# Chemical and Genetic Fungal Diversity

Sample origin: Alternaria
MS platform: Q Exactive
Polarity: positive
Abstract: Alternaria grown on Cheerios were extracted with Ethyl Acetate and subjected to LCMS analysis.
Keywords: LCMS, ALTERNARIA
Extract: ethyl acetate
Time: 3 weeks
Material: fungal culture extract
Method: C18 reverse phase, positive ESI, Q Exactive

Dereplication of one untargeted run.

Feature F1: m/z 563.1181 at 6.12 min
191.070:82[C11H11O3+] 217.050:49[C12H9O4+] 243.065:76[C14H11O4+] 255.065:29[C15H11O4+] 257.045:88[C14H9O5+] 273.076:100[C15H13O5+] 275.055:52[C14H11O6+] 471.107:28[C27H19O8+ loss of C2H4O4] 489.118:27[C27H21O9+ loss of C2H2O3] 545.108:43[C29H21O11+ loss of H2O]
Likely formula C29H22O12 ([M+H]+, ion C29H23O12+). (p = 0.96)

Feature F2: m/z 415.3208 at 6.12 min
58.065:76 69.070:19[C5H9+] 119.086:26[C9H11+] 157.101:19[C12H13+] 171.149:19 253.195:54[C19H25+] 256.181:17 271.206:100[C19H27O+] 312.171:42 415.320:27[C27H43O3+ precursor]
Likely formula C27H42O3 ([M+H]+, ion C27H43O3+). (p = 0.95).
Structure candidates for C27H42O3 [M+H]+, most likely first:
- Smilagenone, CC1CCC2(OC1)OC1CC3C4CCC5CC(=O)CCC5(C)C4CCC3(C)C1C2C, p=0.25
- CC1CCC2(OC1)OC1CC3C4CC(O)C56CC5CCC6(C)C4CCC3(C)C1C2C, p=0.04
- something else, p=0.71

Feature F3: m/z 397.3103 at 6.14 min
69.070:27[C5H9+] 81.070:20[C6H9+] 109.101:18[C8H13+] 147.117:22[C11H15+] 159.117:19[C12H15+] 173.133:15[C13H17+] 188.055:24 229.195:31[C17H25+] 253.195:100[C19H25+] 397.310:45[C27H41O2+ precursor]
The ion is C27H41O2+. (p = 1.00)

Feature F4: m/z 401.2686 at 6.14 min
81.070:74[C6H9+] 93.070:54[C7H9+] 95.086:100[C7H11+] 107.086:63[C8H11+] 109.101:76[C8H13+] 119.086:49[C9H11+] 121.101:53 133.101:53[C10H13+] 159.117:47[C12H15+] 401.270:65[C25H37O4+ precursor]
The ion is C25H37O4+. (p = 1.00)

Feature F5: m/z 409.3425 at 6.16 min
84.081:100[C5H10N+] 85.084:3 129.102:3 130.086:12[C6H12NO2+] 147.113:7[C6H15N2O2+] 346.310:8[C23H40NO+ loss of CH5NO2] 409.344:28[C24H45N2O3+ precursor]
Likely formula C24H44N2O3 ([M+H]+, ion C24H45N2O3+). Class: Carboxylic acids and derivatives. (p = 0.99)

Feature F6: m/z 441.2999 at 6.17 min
69.070:28[C5H9+] 81.070:24[C6H9+] 95.086:27[C7H11+] 99.081:58[C6H11O+] 107.086:25[C8H11+] 139.112:30[C9H15O+] 189.091:100[C12H13O2+] 423.290:98[C28H39O3+ loss of H2O] 424.293:19 441.303:30[C28H41O4+ precursor]
The ion is C28H41O4+. (p = 0.99)

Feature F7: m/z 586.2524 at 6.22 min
138.053:5[C5H9NNaO2+] 194.079:9[C8H13NNaO3+] 219.074:11[C9H12N2NaO3+] 291.132:17[C13H20N2NaO4+] 318.110:2[C18H17NNaO3+] 367.126:13[C18H20N2NaO5+] 439.184:12[C22H28N2NaO6+] 466.195:4[C23H29N3NaO6+] 514.195:8[C27H29N3NaO6+ loss of C4H8O] 586.252:100[C31H37N3NaO7+ precursor]
Likely formula C31H37N3O7 ([M+Na]+, ion C31H37N3NaO7+). (p = 0.98).
Structure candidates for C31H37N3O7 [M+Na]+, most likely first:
- CC1NC(=O)C(C(C)C)OC(=O)C(Cc2ccccc2)NC(=O)C(Cc2ccccc2)OC(=O)C2CCCN2C1=O (in silico), p=0.14
- something else, p=0.86

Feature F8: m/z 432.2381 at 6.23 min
102.055:47[C4H8NO2+] 120.066:28[C4H10NO3+] 271.206:55[C19H27O+] 277.159:41 287.201:40[C19H27O2+] 295.169:46[C20H23O2+] 313.180:33[C20H25O3+] 386.232:26[C23H32NO4+ loss of CH2O2] 414.228:47[C24H32NO5+ loss of H2O] 432.238:100[C24H34NO6+ precursor]
The ion is C24H34NO6+. (p = 0.98)
